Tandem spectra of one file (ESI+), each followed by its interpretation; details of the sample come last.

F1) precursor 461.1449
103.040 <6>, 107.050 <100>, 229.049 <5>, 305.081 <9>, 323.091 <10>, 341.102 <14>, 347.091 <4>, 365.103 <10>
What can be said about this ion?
Ion C23H25O10+, likely [M+H]+ of C23H24O10; structure open. (p = 0.85). Elutes at 262 s.
Annotated peaks: 103.040 C4H7O3+; 107.050 C7H7O+; 229.049 C13H9O4+; 323.091 C19H15O5+; 341.102 C19H17O6+; 347.091 C21H15O5+; 365.103 C21H17O6+ (loss of C2H8O4)

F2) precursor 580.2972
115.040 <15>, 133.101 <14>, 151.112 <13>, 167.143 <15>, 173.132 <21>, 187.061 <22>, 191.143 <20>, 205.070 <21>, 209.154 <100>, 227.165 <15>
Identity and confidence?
Ion C26H46NO13+, likely [M+NH4]+ of C26H42O13; structure open. (p = 0.96). Elutes at 264 s.
Annotated peaks: 115.040 C5H7O3+; 133.101 C10H13+; 151.112 C10H15O+; 167.143 C11H19O+; 173.132 C13H17+; 187.061 C8H11O5+; 191.143 C13H19O+; 209.154 C13H21O2+; 227.165 C13H23O3+

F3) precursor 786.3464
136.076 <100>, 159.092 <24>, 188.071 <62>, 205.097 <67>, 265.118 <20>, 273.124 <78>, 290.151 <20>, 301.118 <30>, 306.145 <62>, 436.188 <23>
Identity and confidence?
Unassigned. Elutes at 264 s.

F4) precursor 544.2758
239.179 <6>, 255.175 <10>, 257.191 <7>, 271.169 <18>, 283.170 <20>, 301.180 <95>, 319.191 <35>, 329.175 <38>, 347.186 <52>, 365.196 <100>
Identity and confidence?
Ion C26H42NO11+, likely [M+NH4]+ of C26H38O11; structure open. (p = 0.98). Elutes at 269 s.
Annotated peaks: 239.179 C18H23+; 255.175 C18H23O+; 257.191 C18H25O+; 271.169 C18H23O2+; 283.170 C19H23O2+; 301.180 C19H25O3+; 319.191 C19H27O4+; 347.186 C20H27O5+; 365.196 C20H29O6+

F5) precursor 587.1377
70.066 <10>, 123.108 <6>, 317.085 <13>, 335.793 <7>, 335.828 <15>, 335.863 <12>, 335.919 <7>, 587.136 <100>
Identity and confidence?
Unassigned. Elutes at 271 s.

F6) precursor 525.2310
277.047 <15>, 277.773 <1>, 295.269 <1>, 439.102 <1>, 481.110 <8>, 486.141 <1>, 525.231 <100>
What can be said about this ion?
Unassigned. Elutes at 275 s.

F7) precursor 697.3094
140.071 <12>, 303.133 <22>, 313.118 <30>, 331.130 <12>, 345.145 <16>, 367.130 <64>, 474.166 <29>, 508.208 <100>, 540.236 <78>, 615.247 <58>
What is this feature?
Unknown. Elutes at 275 s.

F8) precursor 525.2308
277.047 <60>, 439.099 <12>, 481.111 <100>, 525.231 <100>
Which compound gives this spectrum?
Unassigned. Elutes at 276 s.

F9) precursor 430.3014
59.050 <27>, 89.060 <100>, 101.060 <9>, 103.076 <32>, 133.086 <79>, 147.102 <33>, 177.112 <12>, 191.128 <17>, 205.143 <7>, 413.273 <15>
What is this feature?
Ion C19H44NO9+, likely [M+NH4]+ of C19H40O9; structure open. Class: Organooxygen compounds. (p = 0.96). Elutes at 278 s.
Annotated peaks: 59.050 C3H7O+; 89.060 C4H9O2+; 101.060 C5H9O2+; 103.076 C5H11O2+; 133.086 C6H13O3+; 147.102 C7H15O3+; 177.112 C8H17O4+; 191.128 C9H19O4+; 205.143 C10H21O4+

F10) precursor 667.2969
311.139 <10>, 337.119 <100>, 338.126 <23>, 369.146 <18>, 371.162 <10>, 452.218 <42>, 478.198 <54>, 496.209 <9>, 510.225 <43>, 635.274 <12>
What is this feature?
Ion C34H43N4O10+, likely [M+H]+ of C34H42N4O10; structure open. Class: Tetrapyrroles and derivatives. (p = 0.92). Elutes at 283 s.
Candidates for C34H42N4O10 [M+H]+, with the chance of each: COC(=O)C1C(=O)c2c([nH]c(CC3NC(=O)C(C)=C3CCO)c2C)C1c1[nH]c(CC2NC(=O)C(C(O)CO)=C2C)c(C)c1CCC(=O)O (in silico), p=0.16; other, p=0.84
Annotated peaks: 311.139 C18H19N2O3+; 337.119 C19H17N2O4+; 338.126 C19H18N2O4+•; 369.146 C20H21N2O5+; 371.162 C20H23N2O5+; 452.218 C25H30N3O5+; 478.198 C26H28N3O6+; 496.209 C26H30N3O7+; 510.225 C27H32N3O7+; 635.274 C33H39N4O9+ (loss of CH4O)

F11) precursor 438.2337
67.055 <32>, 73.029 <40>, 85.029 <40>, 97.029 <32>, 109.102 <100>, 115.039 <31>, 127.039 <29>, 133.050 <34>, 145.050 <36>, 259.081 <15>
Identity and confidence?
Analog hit: 1-Octen-3-yl primeveroside | C=CC(CCCCC)OC1OC(COC2OCC(O)C(O)C2O)C(O)C(O)C1O | [M+NH4]+ | delta -2.0157 | -H2. That gives C19H32O10 ([M+NH4]+). The formula is firmer than the structure. Elutes at 284 s.
Annotated peaks: 67.055 C5H7+; 73.029 C3H5O2+; 85.029 C4H5O2+; 97.029 C5H5O2+; 109.102 C8H13+; 115.039 C5H7O3+; 127.039 C6H7O3+; 133.050 C5H9O4+; 145.050 C6H9O4+

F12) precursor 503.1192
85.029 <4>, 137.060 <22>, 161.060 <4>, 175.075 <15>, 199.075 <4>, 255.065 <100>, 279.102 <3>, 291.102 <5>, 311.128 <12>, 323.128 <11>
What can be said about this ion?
Ion formula C24H23O12+; adduct and structure open. (p = 1.00). Elutes at 285 s.
Annotated peaks: 137.060 C8H9O2+; 175.075 C11H11O2+; 255.065 C15H11O4+; 291.102 C19H15O3+; 311.128 C19H19O4+; 323.128 C20H19O4+

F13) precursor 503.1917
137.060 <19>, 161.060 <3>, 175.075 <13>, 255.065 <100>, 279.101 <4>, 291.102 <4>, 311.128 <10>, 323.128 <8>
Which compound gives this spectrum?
Ion formula C26H31O10+; adduct and structure open. (p = 1.00). Elutes at 285 s.
Annotated peaks: 137.060 C8H9O2+; 175.075 C11H11O2+; 255.065 C15H11O4+; 291.102 C19H15O3+; 311.128 C19H19O4+; 323.128 C20H19O4+

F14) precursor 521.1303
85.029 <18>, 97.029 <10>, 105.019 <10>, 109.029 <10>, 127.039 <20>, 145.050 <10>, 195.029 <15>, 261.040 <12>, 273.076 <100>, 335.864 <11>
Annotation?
Ion C24H25O13+, likely [M+H]+ of C24H24O13; structure open. Class: Flavonoids. (p = 0.97). Elutes at 287 s.
Annotated peaks: 85.029 C4H5O2+; 97.029 C5H5O2+; 105.019 C3H5O4+; 109.029 C6H5O2+; 127.039 C6H7O3+; 145.050 C6H9O4+; 195.029 C9H7O5+; 261.040 C13H9O6+; 273.076 C15H13O5+

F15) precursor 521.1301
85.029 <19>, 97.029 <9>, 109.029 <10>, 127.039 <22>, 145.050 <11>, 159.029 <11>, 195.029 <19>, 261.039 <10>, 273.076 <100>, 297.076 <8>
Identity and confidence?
Ion C24H25O13+, likely [M+H]+ of C24H24O13; structure open. Class: Flavonoids. (p = 0.99). Elutes at 288 s.
Annotated peaks: 85.029 C4H5O2+; 97.029 C5H5O2+; 109.029 C6H5O2+; 127.039 C6H7O3+; 145.050 C6H9O4+; 159.029 C6H7O5+; 195.029 C9H7O5+; 261.039 C13H9O6+; 273.076 C15H13O5+; 297.076 C17H13O5+

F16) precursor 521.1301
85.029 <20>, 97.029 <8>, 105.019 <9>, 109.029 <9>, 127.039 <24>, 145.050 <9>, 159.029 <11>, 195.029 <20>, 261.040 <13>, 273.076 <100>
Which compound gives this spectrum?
Ion C24H25O13+, likely [M+H]+ of C24H24O13; structure open. Class: Flavonoids. (p = 0.99). Elutes at 289 s.
Annotated peaks: 85.029 C4H5O2+; 97.029 C5H5O2+; 105.019 C3H5O4+; 109.029 C6H5O2+; 127.039 C6H7O3+; 145.050 C6H9O4+; 159.029 C6H7O5+; 195.029 C9H7O5+; 261.040 C13H9O6+; 273.076 C15H13O5+

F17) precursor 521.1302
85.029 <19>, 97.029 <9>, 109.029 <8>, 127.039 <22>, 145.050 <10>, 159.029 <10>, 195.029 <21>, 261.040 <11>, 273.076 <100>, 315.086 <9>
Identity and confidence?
Ion C24H25O13+, likely [M+H]+ of C24H24O13; structure open. Class: Flavonoids. (p = 0.98). Elutes at 290 s.
Annotated peaks: 85.029 C4H5O2+; 97.029 C5H5O2+; 109.029 C6H5O2+; 127.039 C6H7O3+; 145.050 C6H9O4+; 159.029 C6H7O5+; 195.029 C9H7O5+; 261.040 C13H9O6+; 273.076 C15H13O5+; 315.086 C17H15O6+

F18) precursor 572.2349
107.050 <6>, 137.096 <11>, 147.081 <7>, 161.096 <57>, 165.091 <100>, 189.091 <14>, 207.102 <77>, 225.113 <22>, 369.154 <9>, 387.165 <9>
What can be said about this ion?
Ion C26H38NO13+, likely [M+NH4]+ of C26H34O13; structure open. (p = 0.96). Elutes at 297 s.
Candidates for C26H34O13 [M+NH4]+, with the chance of each: COc1cc(C(=O)O)ccc1OC1OC(COC(=O)C(C)=CC=CCC(C)C(O)CC(=O)O)C(O)C(O)C1O (in silico), p=0.10; other, p=0.90
Annotated peaks: 107.050 C7H7O+; 137.096 C9H13O+; 147.081 C10H11O+; 161.096 C11H13O+; 165.091 C10H13O2+; 189.091 C12H13O2+; 207.102 C12H15O3+; 225.113 C12H17O4+; 369.154 C18H25O8+; 387.165 C18H27O9+

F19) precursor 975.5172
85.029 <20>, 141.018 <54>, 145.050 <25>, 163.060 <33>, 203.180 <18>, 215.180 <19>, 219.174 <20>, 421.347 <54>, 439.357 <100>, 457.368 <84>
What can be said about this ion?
Ion C48H79O20+, likely [M+H]+ of C48H78O20; structure open. (p = 0.93). Elutes at 297 s.
Annotated peaks: 85.029 C4H5O2+; 141.018 C6H5O4+; 145.050 C6H9O4+; 163.060 C6H11O5+; 203.180 C15H23+; 215.180 C16H23+; 219.174 C15H23O+; 421.347 C30H45O+; 439.357 C30H47O2+; 457.368 C30H49O3+

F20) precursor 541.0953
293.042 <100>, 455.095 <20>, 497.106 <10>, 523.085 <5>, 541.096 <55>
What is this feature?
Ion formula C24H22NaO13+; adduct and structure open. (p = 0.97). Elutes at 305 s.
Annotated peaks: 293.042 C15H10NaO5+; 455.095 C21H20NaO10+ (loss of C3H2O3); 497.106 C23H22NaO11+ (loss of CO2); 523.085 C24H20NaO12+ (loss of H2O); 541.096 C24H22NaO13+ (precursor)

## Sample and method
Organism listed for the study: Viridiplantae
Instrument: Orbitrap Fusion
Study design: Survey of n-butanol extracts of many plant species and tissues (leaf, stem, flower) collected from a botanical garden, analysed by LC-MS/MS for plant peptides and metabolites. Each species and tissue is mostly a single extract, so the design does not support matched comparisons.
Setting: botanical garden, adult live plants
Title: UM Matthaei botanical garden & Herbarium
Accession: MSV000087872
